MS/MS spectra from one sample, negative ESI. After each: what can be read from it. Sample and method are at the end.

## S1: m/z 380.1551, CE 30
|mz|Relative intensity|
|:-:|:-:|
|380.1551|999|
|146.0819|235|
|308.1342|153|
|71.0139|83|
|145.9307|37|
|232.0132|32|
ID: Ion formula C15H26NO10-; adduct and structure open. It comes off at 2.8 min.
Annotated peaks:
- 380.1551 = C15H26NO10- precursor
- 308.1342 = C12H22NO8- loss of C3H4O2
- 146.0819 = C6H12NO3-
- 71.0139 = C3H3O2-

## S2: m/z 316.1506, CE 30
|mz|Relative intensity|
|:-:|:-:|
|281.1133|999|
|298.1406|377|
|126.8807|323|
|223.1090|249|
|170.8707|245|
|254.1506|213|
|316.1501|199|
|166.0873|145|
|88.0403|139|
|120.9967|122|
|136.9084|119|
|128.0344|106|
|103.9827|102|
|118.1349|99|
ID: Likely formula C13H23N3O6 ([M-H]-, ion C13H22N3O6-). It comes off at 2.8 min.
Candidates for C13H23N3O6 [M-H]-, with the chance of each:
- Asp-Ile-Ala, CCC(C)C(NC(=O)C(N)CC(=O)O)C(=O)NC(C)C(=O)O (0.08)
- Asp-Ala-Ile, CCC(C)C(NC(=O)C(C)NC(=O)C(N)CC(=O)O)C(=O)O (0.04)
- something else (0.88)
Annotated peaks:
- 316.1501 = C13H22N3O6- precursor
- 298.1406 = C13H20N3O5- loss of H2O
- 281.1133 = C13H17N2O5- loss of H2O + NH3
- 254.1506 = C12H20N3O3- loss of CH2O3
- 223.1090 = C11H15N2O3- loss of C2H7NO3
- 166.0873 = C9H12NO2-
- 128.0344 = C5H6NO3-
- 118.1349 = C5H16N3-
- 88.0403 = C3H6NO2-

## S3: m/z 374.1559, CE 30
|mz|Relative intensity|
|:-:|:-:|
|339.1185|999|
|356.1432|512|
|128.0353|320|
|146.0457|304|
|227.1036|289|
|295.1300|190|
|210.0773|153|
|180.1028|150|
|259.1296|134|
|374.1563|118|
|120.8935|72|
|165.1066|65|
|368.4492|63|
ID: Ion formula C15H24N3O8-; adduct and structure open. Likely class: Polypeptides. It comes off at 2.8 min.
Annotated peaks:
- 374.1563 = C15H24N3O8- precursor
- 339.1185 = C15H19N2O7- loss of H2O + NH3
- 295.1300 = C14H19N2O5- loss of CH5NO3
- 259.1296 = C11H19N2O5-
- 227.1036 = C10H15N2O4-
- 210.0773 = C10H12NO4-
- 180.1028 = C10H14NO2-
- 146.0457 = C5H8NO4-
- 128.0353 = C5H6NO3-

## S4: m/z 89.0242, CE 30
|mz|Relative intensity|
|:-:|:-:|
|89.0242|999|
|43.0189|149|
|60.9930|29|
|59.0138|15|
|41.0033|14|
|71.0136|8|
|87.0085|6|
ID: Ion formula C3H5O3-; adduct and structure open. May be an in-source fragment. It comes off at 2.8 min.
Annotated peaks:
- 89.0242 = C3H5O3- precursor
- 71.0136 = C3H3O2- loss of H2O
- 60.9930 = CHO3- loss of C2H4
- 59.0138 = C2H3O2- loss of CH2O
- 43.0189 = C2H3O- loss of CH2O2
- 41.0033 = C2HO- loss of CH4O2

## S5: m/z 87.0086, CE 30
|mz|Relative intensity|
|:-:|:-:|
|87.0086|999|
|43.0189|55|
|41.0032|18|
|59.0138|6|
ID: Ion formula C3H3O3-; adduct and structure open. It comes off at 2.8 min.
Annotated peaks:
- 87.0086 = C3H3O3- precursor
- 59.0138 = C2H3O2- loss of CO
- 43.0189 = C2H3O- loss of CO2
- 41.0032 = C2HO- loss of CH2O2

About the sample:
Organism: Mus musculus
Mass spectrometer: Thermo Orbitrap Exploris 120
Preparation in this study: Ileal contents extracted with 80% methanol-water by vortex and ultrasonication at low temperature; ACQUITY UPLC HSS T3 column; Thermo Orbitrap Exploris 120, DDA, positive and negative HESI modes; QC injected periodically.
Extract: 80% methanol-water
Treatment: sodium fluoride (gavage)
Strain: C57BL/6J
Time: 8 weeks
Dose: 24 mg/kg
Material: ileal contents
Dataset: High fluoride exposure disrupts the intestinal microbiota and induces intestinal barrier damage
